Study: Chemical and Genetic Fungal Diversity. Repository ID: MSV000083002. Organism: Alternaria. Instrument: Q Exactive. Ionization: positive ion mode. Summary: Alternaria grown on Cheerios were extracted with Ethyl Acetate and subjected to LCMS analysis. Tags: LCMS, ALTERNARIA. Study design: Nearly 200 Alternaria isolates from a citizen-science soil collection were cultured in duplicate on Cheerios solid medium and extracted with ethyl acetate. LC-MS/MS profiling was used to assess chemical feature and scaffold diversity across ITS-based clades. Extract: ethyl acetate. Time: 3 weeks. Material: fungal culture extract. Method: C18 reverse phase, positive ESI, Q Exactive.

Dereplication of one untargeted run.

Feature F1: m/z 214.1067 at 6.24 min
strong (>30%): 172.0963 [C8H14NO3+ (C2H2O lost)] 214.1069 [precursor]
medium (5-30%): 57.0700 [C4H9+] 85.0645 [C5H9O+] 196.0963 [C10H14NO3+ (H2O lost)] 86.0961 [C5H12N+]
weak (<5%): 173.0997 140.0338 [C6H6NO3+ (C4H10O lost)] 88.0753 95.0852 154.0856 69.0699 81.0696 102.0184
The ion is C10H16NO4+.

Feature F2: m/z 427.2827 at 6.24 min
strong (>30%): 367.2615 [C25H35O2+ (C2H4O2 lost)] 349.2512 [C25H33O+ (C2H6O3 lost)]
medium (5-30%): 213.1266 [C15H17O+] 95.0852 [C7H11+] 368.2650 135.1164 [C10H15+] 107.0852 [C8H11+] 321.2560 [C24H33+] 350.2545 185.1319 [C14H17+] 81.0696 [C6H9+] 109.1008 [C8H13+] 163.1475 [C12H19+] 119.0851 [C9H11+]
The ion is C27H39O4+.

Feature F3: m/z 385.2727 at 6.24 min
strong (>30%): 385.2732 [precursor] 367.2616 [C25H35O2+ (H2O lost)] 95.0852 [C7H11+]
medium (5-30%): 214.1068 339.2668 [C24H35O+ (CH2O2 lost)] 81.0697 [C6H9+] 185.1318 [C14H17+] 135.1164 [C10H15+] 109.1008 [C8H13+] 107.0852 [C8H11+] 368.2602 231.1372 [C15H19O2+] 321.2562 [C24H33+ (CH2O2 + H2O lost)] 121.1009 [C9H13+]
The ion is C25H37O3+.

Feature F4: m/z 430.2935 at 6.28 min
strong (>30%): 214.1067 [C10H16NO4+] 412.2832 [C26H38NO3+ (H2O lost)] 271.2047
medium (5-30%): 170.1170 [C9H16NO2+] 182.1170 [C10H16NO2+] 97.0645 [C6H9O+] 430.2979 [precursor] 413.2944 269.1891 394.2731 [C26H36NO2+ (2 H2O lost)] 253.1943 161.1320 [C12H17+] 358.2364 [C22H32NO3+ (C4H8O lost)] 340.2259 [C22H30NO2+ (C4H10O2 lost)]
C26H39NO4, [M+H]+: CCC(C)c1c(O)c(C(=O)C2C3C(C)CC(C)CC3C=CC2C2(C)OC2C)c(O)n1C or an isomer (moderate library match).

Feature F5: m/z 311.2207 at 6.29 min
strong (>30%): 293.2105 [C18H29O3+ (H2O lost)]
medium (5-30%): 294.2142 81.0697 [C6H9+] 99.0802 [C6H11O+] 71.0854 [C5H11+] 125.0959 [C8H13O+] 97.1009 [C7H13+] 95.0852 [C7H11+] 275.2002 [C18H27O2+ (2 H2O lost)] 93.0696 [C7H9+] 107.0853 [C8H11+] 67.0541 [C5H7+] 83.0852 [C6H11+]
weak (<5%): 109.1008 [C8H13+]
Likely formula C18H30O4 ([M+H]+, ion C18H31O4+).

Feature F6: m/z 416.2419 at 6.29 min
strong (>30%): 200.0912 [C9H14NO4+] 398.2678 120.0652 [C4H10NO3+] 159.1164 [C12H15+] 102.0547 [C4H8NO2+] 119.0852 [C9H11+]
medium (5-30%): 156.1015 [C8H14NO2+] 168.1014 [C9H14NO2+] 74.0598 [C3H8NO+] 161.1320 [C12H17+] 416.2410 [precursor] 199.1477 [C15H19+] 297.1840 [C20H25O2+] 173.1320 [C13H17+]
Likely formula C24H33NO5 ([M+H]+, ion C24H34NO5+).

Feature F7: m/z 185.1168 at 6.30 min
strong (>30%): 81.0696 [C6H9+] 121.1008 [C9H13+ (CH2O2 + H2O lost)] 185.1165 [precursor] 167.1061 [C10H15O2+ (H2O lost)] 123.1164 [C9H15+ (CH2O3 lost)]
medium (5-30%): 67.0541 [C5H7+] 125.0593 [C7H9O2+ (C3H8O lost)] 93.0696 [C7H9+ (C3H8O3 lost)] 149.0956 [C10H13O+ (2 H2O lost)] 139.0750 [C8H11O2+ (C2H6O lost)] 102.0910 57.0700 [C4H9+] 79.0540 [C6H7+] 102.0547
Likely formula C10H16O3 ([M+H]+, ion C10H17O3+).

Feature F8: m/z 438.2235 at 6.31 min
strong (>30%): 438.2237 [precursor]
medium (5-30%): 394.1972 [C22H29NNaO4+ (C2H4O lost)] 269.1867 [C17H26NaO+] 210.0366 [C7H9NNaO5+]
weak (<5%): 395.2015 420.2120 [C24H31NNaO4+ (H2O lost)] 337.1765 [C20H26NaO3+] 410.2282 [C23H33NNaO4+ (CO lost)] 366.2027 [C21H29NNaO3+ (C3H4O2 lost)] 81.0696 [C6H9+] 86.0961 [C5H12N+] 107.0852 [C8H11+] 270.1908 121.1009 [C9H13+]
Likely formula C24H33NO5 ([M+Na]+, ion C24H33NNaO5+).

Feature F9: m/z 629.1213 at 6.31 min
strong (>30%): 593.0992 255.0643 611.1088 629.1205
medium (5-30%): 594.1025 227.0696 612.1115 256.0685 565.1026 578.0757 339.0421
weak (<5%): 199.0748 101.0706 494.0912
Unknown.

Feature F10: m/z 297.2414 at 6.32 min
strong (>30%): 81.0696 [C6H9+] 95.0852 [C7H11+] 109.1009 [C8H13+] 279.2308 [C18H31O2+ (H2O lost)] 99.0801 [C6H11O+] 67.0542 [C5H7+]
medium (5-30%): 123.1164 [C9H15+] 83.0853 [C6H11+] 147.1163 [C11H15+] 69.0697 [C5H9+] 121.1008 [C9H13+] 137.1321 [C10H17+] 113.0957 [C7H13O+] 135.1165 [C10H15+]
The ion is C18H33O3+.

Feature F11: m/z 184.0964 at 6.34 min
strong (>30%): 184.0958 [precursor] 139.0750 [C8H11O2+ (CH3NO lost)] 81.0696 [C6H9+] 125.0593 [C7H9O2+ (C2H5NO lost)] 121.1008
medium (5-30%): 167.0698 [C9H11O3+ (NH3 lost)] 167.1061 123.1164 67.0542 [C5H7+] 93.0696 [C7H9+ (C2H5NO3 lost)] 166.0850 [C9H12NO2+ (H2O lost)] 111.0437 [C6H7O2+ (C3H7NO lost)] 165.0906 123.0436 [C7H7O2+ (C2H7NO lost)]
Likely formula C9H13NO3 ([M+H]+, ion C9H14NO3+).
Chance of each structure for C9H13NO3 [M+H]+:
3-Aipta, CC(=O)C1=C(O)C(C(C)C)NC1=O 20%
other 80%

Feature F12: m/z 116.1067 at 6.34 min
strong (>30%): 116.1067 [precursor] 57.0700 [C4H9+ (C2H5NO lost)]
medium (5-30%): 98.0962 [C6H12N+ (H2O lost)] 70.0650 [C4H8N+ (C2H6O lost)] 72.0806 [C4H10N+ (C2H4O lost)]
weak (<5%): 69.0698 [C5H9+ (CH5NO lost)] 87.0678 88.0756 [C4H10NO+ (C2H4 lost)] 100.1117 59.0605 58.0732 60.0445 58.0652 71.0603
The ion is C6H14NO+.

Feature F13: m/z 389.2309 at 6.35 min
strong (>30%): 109.1009 [C8H13+] 329.2098 [C21H29O3+ (C2H4O2 lost)]
medium (5-30%): 311.1994 [C21H27O2+ (C2H6O3 lost)] 147.1163 [C11H15+] 189.1632 [C14H21+] 141.0542 [C7H9O3+] 247.1319 [C15H19O3+] 123.0436 [C7H7O2+] 145.1007 [C11H13+] 95.0488 [C6H7O+] 187.1475 [C14H19+] 119.0851 [C9H11+] 293.1890 [C21H25O+ (C2H8O4 lost)] 133.1008 [C10H13+]
The ion is C23H33O5+.

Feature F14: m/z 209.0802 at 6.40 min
strong (>30%): 151.0385 [C8H7O3+ (C3H6O lost)] 167.0697 [C9H11O3+ (C2H2O lost)] 209.0803 [precursor]
medium (5-30%): 84.9594 191.0696 [C11H11O3+ (H2O lost)] 149.0593 [C9H9O2+ (C2H4O2 lost)] 143.9964 85.0281 [C4H5O2+] 125.0594 [C7H9O2+ (C4H4O2 lost)] 167.1060 154.0492 167.0126 102.9700 81.0697 [C6H9+]
Likely formula C11H12O4 ([M+H]+, ion C11H13O4+).
Chance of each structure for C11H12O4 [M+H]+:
Cc1cc(O)cc2c1C(=O)CC(C)(O)O2 (in silico) 8%
1-(2,4-dihydroxy-6-methylphenyl)butane-1,3-dione, CC(=O)CC(=O)c1c(C)cc(O)cc1O 7%
2,5-dihydroxy-2,8-dimethyl-3H-chromen-4-one, Cc1ccc(O)c2c1OC(C)(O)CC2=O 3%
2,5-dihydroxy-2,6-dimethyl-3H-chromen-4-one, Cc1ccc2c(c1O)C(=O)CC(C)(O)O2 3%
other 79%

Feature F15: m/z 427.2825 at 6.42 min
strong (>30%): 367.2617 [C25H35O2+ (C2H4O2 lost)] 349.2514 [C25H33O+ (C2H6O3 lost)] 214.1068 427.2781 [precursor]
medium (5-30%): 213.1267 [C15H17O+] 161.1319 [C12H17+] 95.0853 [C7H11+] 107.0853 [C8H11+] 368.2651 81.0697 [C6H9+] 135.1164 [C10H15+] 119.0852 [C9H11+] 69.0698 [C5H9+] 410.2686
The ion is C27H39O4+.

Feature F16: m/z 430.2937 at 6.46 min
strong (>30%): 214.1067 [C10H16NO4+] 412.2832 [C26H38NO3+ (H2O lost)] 170.1170 [C9H16NO2+]
medium (5-30%): 182.1171 [C10H16NO2+] 394.2727 [C26H36NO2+ (2 H2O lost)] 413.2864 358.2366 [C22H32NO3+ (C4H8O lost)] 430.2946 [precursor] 340.2258 [C22H30NO2+ (C4H10O2 lost)] 161.1320 [C12H17+] 316.2259 [C20H30NO2+] 163.1476 [C12H19+] 196.0960 [C10H14NO3+] 215.1102
C26H39NO4, [M+H]+, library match (level 2). SMILES CCC(C)c1c(O)c(C(=O)C2C3C(C)CC(C)CC3C=CC2C2(C)OC2C)c(O)n1C

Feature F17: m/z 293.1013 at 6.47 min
strong (>30%): 257.0800 [C15H13O4+ (2 H2O lost)] 275.0906 [C15H15O5+ (H2O lost)]
medium (5-30%): 229.0853 [C14H13O3+ (CH2O2 + H2O lost)] 81.0696 121.1008 107.0852 95.0853 93.0696 258.0834 201.0903 [C13H13O2+ (C2H4O4 lost)] 149.0957 67.0542 239.0694 [C15H11O3+ (3 H2O lost)] 261.2205
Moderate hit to Altenuene, COc1cc(O)c2c(c1)C1=CC(O)C(O)CC1(C)OC2=O; C15H16O6 as [M+H]+. The formula is firmer than the structure.

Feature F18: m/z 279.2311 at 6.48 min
strong (>30%): 81.0696 [C6H9+] 95.0852 [C7H11+] 219.0647 67.0541 [C5H7+] 279.2304 [precursor] 109.1008 [C8H13+]
medium (5-30%): 123.1164 [C9H15+] 93.0696 [C7H9+] 121.1008 [C9H13+] 261.0750 107.0852 [C8H11+] 137.1321 [C10H17+] 243.0641 217.0849
The ion is C18H31O2+.

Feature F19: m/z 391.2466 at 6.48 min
strong (>30%): 391.2463 [precursor] 149.0229 [C8H5O3+] 123.0437 [C7H7O2+] 109.1009 [C8H13+] 95.0852 [C7H11+] 251.1998 [C16H27O2+] 81.0697 [C6H9+] 373.2360 [C23H33O4+ (H2O lost)] 121.1008 [C9H13+]
medium (5-30%): 107.0852 [C8H11+] 135.1164 [C10H15+] 191.1788 [C14H23+] 95.0488 [C6H7O+] 141.0542 [C7H9O3+]
The ion is C23H35O5+. Likely class: Prenol lipids.

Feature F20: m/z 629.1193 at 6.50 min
strong (>30%): 593.0994 [C20H21F3N6O10P+ (2 H2O lost)] 611.1088 [C20H23F3N6O11P+ (H2O lost)]
medium (5-30%): 629.1197 [precursor] 594.1023 255.0643 612.1115 565.1047 [C19H21F3N6O9P+ (CH2O2 + H2O lost)]
weak (<5%): 578.0756 482.0903 494.0916 227.0690 481.0829 177.0874 550.0803
Level 4: C20H24F3N6O12P | [M+H]+.

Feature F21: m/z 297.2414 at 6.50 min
strong (>30%): 95.0853 [C7H11+] 81.0697 [C6H9+] 279.2309 [C18H31O2+ (H2O lost)] 67.0542 [C5H7+] 109.1009 [C8H13+] 71.0854 [C5H11+] 121.1009 [C9H13+] 69.0698 [C5H9+] 153.1270 [C10H17O+] 57.0700 [C4H9+] 93.0696 [C7H9+] 99.0802 [C6H11O+] 107.0852 [C8H11+] 135.1164 [C10H15+]
The ion is C18H33O3+.

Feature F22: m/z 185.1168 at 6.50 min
strong (>30%): 81.0697 [C6H9+] 121.1008 [C9H13+ (CH2O2 + H2O lost)] 185.1167 [precursor] 167.1062 [C10H15O2+ (H2O lost)] 123.1165 [C9H15+ (CH2O3 lost)]
medium (5-30%): 125.0593 [C7H9O2+ (C3H8O lost)] 67.0542 [C5H7+] 139.0750 [C8H11O2+ (C2H6O lost)] 93.0696 [C7H9+ (C3H8O3 lost)] 149.0957 [C10H13O+ (2 H2O lost)] 102.0911 57.0700 [C4H9+] 79.0540 [C6H7+] 167.0698
Likely formula C10H16O3 ([M+H]+, ion C10H17O3+).

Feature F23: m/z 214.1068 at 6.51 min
strong (>30%): 172.0963 [C8H14NO3+ (C2H2O lost)] 214.1068 [precursor]
medium (5-30%): 57.0700 [C4H9+] 85.0645 [C5H9O+] 196.0964 [C10H14NO3+ (H2O lost)] 86.0961 [C5H12N+] 140.0338 [C6H6NO3+ (C4H10O lost)]
weak (<5%): 173.1000 88.0754 [C4H10NO+] 95.0852 [C7H11+] 81.0696 149.9399 69.0698 112.0754
The ion is C10H16NO4+.

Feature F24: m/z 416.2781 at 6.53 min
strong (>30%): 200.0912 [C9H14NO4+] 398.2680 [C25H36NO3+ (H2O lost)] 156.1015 [C8H14NO2+]
medium (5-30%): 168.1014 [C9H14NO2+] 380.2576 [C25H34NO2+ (2 H2O lost)] 399.2713 326.2105 [C21H28NO2+ (C4H10O2 lost)] 344.2208 [C21H30NO3+ (C4H8O lost)] 161.1320 [C12H17+] 416.2826 [precursor] 182.1170 [C10H16NO2+] 302.2104 [C19H28NO2+] 119.0852 [C9H11+] 163.1476 [C12H19+]
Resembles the [M+H]+ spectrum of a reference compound (CCC(C)c1c(O)c(C(=O)C2C3C(C)CC(C)CC3C=CC2C2(C)OC2C)c(O)n1C, m/z 430.2952); the precursor differs by -CH2. Likely C25H37NO4, observed as [M+H]+. Likely change: one CH2 fewer (demethylated form or lower homolog). The formula is firmer than the structure.

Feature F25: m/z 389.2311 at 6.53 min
strong (>30%): 109.1009 [C8H13+] 329.2102 [C21H29O3+ (C2H4O2 lost)]
medium (5-30%): 147.1165 [C11H15+] 141.0544 [C7H9O3+] 311.1992 [C21H27O2+ (C2H6O3 lost)] 189.1633 [C14H21+] 119.0853 [C9H11+] 145.1009 [C11H13+] 81.0697 [C6H9+] 95.0489 [C6H7O+] 123.0437 [C7H7O2+] 247.1318 [C15H19O3+] 133.1009 [C10H13+] 107.0853 [C8H11+]
Likely formula C23H32O5 ([M+H]+, ion C23H33O5+).
Chance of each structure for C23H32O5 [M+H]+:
Tricycloalternarene b, CC(=O)OCC(C)=CCCC(C)C1=CCC2(C)OC3=C(CC12)C(=O)C(O)CC3 11%
CC(=O)OC(C)(C)C=CCC(C)C1=CCC2(C)OC3=C(CC12)C(=O)C(O)CC3 (in silico) 4%
CC(=O)OCC(C)=CCCC(C)C1=CCC2(C)OC3=C(CC12)C(=O)CCC3O (in silico) 4%
other 81%

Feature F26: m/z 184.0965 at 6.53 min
strong (>30%): 184.0958 [precursor] 139.0750 [C8H11O2+ (CH3NO lost)] 125.0594 [C7H9O2+ (C2H5NO lost)] 121.1008 81.0697 [C6H9+]
medium (5-30%): 167.0698 [C9H11O3+ (NH3 lost)] 167.1062 67.0542 [C5H7+] 123.1164 166.0850 [C9H12NO2+ (H2O lost)] 93.0696 [C7H9+ (C2H5NO3 lost)] 111.0438 [C6H7O2+ (C3H7NO lost)] 123.0437 [C7H7O2+ (C2H7NO lost)] 165.0905
Likely formula C9H13NO3 ([M+H]+, ion C9H14NO3+).
Chance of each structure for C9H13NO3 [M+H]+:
3-Aipta, CC(=O)C1=C(O)C(C(C)C)NC1=O 20%
other 80%

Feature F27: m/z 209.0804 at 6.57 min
strong (>30%): 151.0385 [C8H7O3+ (C3H6O lost)] 167.0697 [C9H11O3+ (C2H2O lost)] 84.9594
medium (5-30%): 209.0802 [precursor] 191.0696 [C11H11O3+ (H2O lost)] 149.0592 [C9H9O2+ (C2H4O2 lost)] 143.9964 85.0281 [C4H5O2+] 167.1061 125.0592 [C7H9O2+ (C4H4O2 lost)] 154.0493 102.9699 125.9858 120.0804
Likely formula C11H12O4 ([M+H]+, ion C11H13O4+).
Chance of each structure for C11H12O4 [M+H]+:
Cc1cc(O)cc2c1C(=O)CC(C)(O)O2 (in silico) 8%
1-(2,4-dihydroxy-6-methylphenyl)butane-1,3-dione, CC(=O)CC(=O)c1c(C)cc(O)cc1O 7%
2,5-dihydroxy-2,8-dimethyl-3H-chromen-4-one, Cc1ccc(O)c2c1OC(C)(O)CC2=O 3%
2,5-dihydroxy-2,6-dimethyl-3H-chromen-4-one, Cc1ccc2c(c1O)C(=O)CC(C)(O)O2 3%
other 79%

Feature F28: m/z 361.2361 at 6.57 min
strong (>30%): 109.1009 [C8H13+] 189.1633 [C14H21+] 60.0445 282.2783 311.1996 [C21H27O2+ (CH6O2 lost)] 342.2991 95.0853 [C7H11+] 121.1009 [C9H13+] 264.2679 123.0437 [C7H7O2+] 81.0697 [C6H9+] 69.0698 [C5H9+] 119.0852 [C9H11+] 145.1008 [C11H13+]
The ion is C22H33O4+. Likely class: Prenol lipids.

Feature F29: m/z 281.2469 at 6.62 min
strong (>30%): 69.0698 [C5H9+] 97.1009 [C7H13+] 83.0853 [C6H11+] 95.0853 [C7H11+] 81.0697 [C6H9+] 245.2256 [C18H29+ (2 H2O lost)] 263.2361 [C18H31O+ (H2O lost)] 111.1166 [C8H15+] 109.1009 [C8H13+] 57.0700 [C4H9+] 67.0542 [C5H7+] 133.1008 [C10H13+] 55.0544 [C4H7+]
medium (5-30%): 147.1164 [C11H15+]
The ion is C18H33O2+.

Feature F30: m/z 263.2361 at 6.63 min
strong (>30%): 263.2361 [precursor] 95.0853 [C7H11+] 81.0697 [C6H9+] 109.1009 [C8H13+] 245.2257 [C18H29+ (H2O lost)] 67.0541 [C5H7+]
medium (5-30%): 123.1164 [C9H15+] 121.1008 [C9H13+] 147.1164 [C11H15+] 133.1008 [C10H13+] 93.0697 [C7H9+] 107.0852 [C8H11+] 119.0852 [C9H11+] 135.1164 [C10H15+]
The ion is C18H31O+. Likely class: Fatty Acyls.

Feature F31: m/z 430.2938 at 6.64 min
strong (>30%): 214.1066 [C10H16NO4+] 412.2831 [C26H38NO3+ (H2O lost)]
medium (5-30%): 170.1170 [C9H16NO2+] 182.1170 [C10H16NO2+] 269.1891 394.2724 [C26H36NO2+ (2 H2O lost)] 413.2870 430.2947 [precursor] 358.2361 [C22H32NO3+ (C4H8O lost)] 271.2047 161.1319 [C12H17+] 340.2259 [C22H30NO2+ (C4H10O2 lost)] 196.0959 [C10H14NO3+] 97.0645 [C6H9O+]
[M+H]+ of C26H39NO4; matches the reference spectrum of CCC(C)c1c(O)c(C(=O)C2C3C(C)CC(C)CC3C=CC2C2(C)OC2C)c(O)n1C.

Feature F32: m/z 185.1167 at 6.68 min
strong (>30%): 81.0696 [C6H9+] 121.1008 [C9H13+ (CH2O2 + H2O lost)] 185.1167 [precursor] 167.1061 [C10H15O2+ (H2O lost)] 123.1164 [C9H15+ (CH2O3 lost)]
medium (5-30%): 67.0541 [C5H7+] 125.0593 [C7H9O2+ (C3H8O lost)] 139.0750 [C8H11O2+ (C2H6O lost)] 149.0956 [C10H13O+ (2 H2O lost)] 93.0696 [C7H9+ (C3H8O3 lost)] 79.0540 [C6H7+] 57.0700 [C4H9+] 102.0910 167.0697
Likely formula C10H16O3 ([M+H]+, ion C10H17O3+).

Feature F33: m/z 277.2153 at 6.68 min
strong (>30%): 235.1685 [C15H23O2+ (C3H6 lost)] 277.2151 [precursor] 93.0696 [C7H9+] 135.1164 [C10H15+] 179.1424 [C12H19O+ (C6H10O lost)] 107.0852 [C8H11+] 121.1008 [C9H13+] 81.0696 [C6H9+] 95.0852 [C7H11+] 71.0854 [C5H11+] 79.0540 [C6H7+] 236.1718
medium (5-30%): 67.0541 [C5H7+] 217.0852
The ion is C18H29O2+.
